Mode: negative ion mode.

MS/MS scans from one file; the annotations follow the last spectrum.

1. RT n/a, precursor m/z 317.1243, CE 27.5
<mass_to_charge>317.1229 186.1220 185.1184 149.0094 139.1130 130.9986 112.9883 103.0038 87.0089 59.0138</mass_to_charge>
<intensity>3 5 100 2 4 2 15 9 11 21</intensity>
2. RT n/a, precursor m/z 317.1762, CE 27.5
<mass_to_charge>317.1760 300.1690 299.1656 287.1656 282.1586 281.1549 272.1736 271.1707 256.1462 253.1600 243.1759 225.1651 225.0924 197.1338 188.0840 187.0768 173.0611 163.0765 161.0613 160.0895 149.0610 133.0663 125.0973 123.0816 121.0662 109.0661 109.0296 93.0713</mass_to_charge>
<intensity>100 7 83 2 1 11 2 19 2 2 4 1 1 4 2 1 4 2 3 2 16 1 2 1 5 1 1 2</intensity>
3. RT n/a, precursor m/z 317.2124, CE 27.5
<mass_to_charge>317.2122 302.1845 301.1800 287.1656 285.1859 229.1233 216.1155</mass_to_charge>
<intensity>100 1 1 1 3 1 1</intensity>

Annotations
1 (317.1243): Composition C14H21O8-; not identified further.
Assigned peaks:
59.0138 C2H3O2-
87.0089 C3H3O3-
103.0038 C3H3O4-
112.9883 C4HO4-
185.1184 C10H17O3- (loss of C4H4O5)
317.1229 precursor
2 (317.1762): Composition C19H25O4-; not identified further.
Assigned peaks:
121.0662 C8H9O- (loss of C11H16O3)
149.0610 C9H9O2- (loss of C10H16O2)
173.0611 C11H9O2- (loss of C8H16O2)
197.1338 C15H17- (loss of C4H8O4)
243.1759 C17H23O- (loss of C2H2O3)
271.1707 C18H23O2- (loss of CH2O2)
281.1549 C19H21O2- (loss of 2 H2O)
299.1656 C19H23O3- (loss of H2O)
317.1760 precursor
3 (317.2124): Composition C20H29O3-; not identified further.
Assigned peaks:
216.1155 C14H16O2-•
229.1233 C15H17O2- (loss of C5H12O)
285.1859 C19H25O2- (loss of CH4O)
287.1656 C18H23O3- (loss of C2H6)
317.2122 precursor
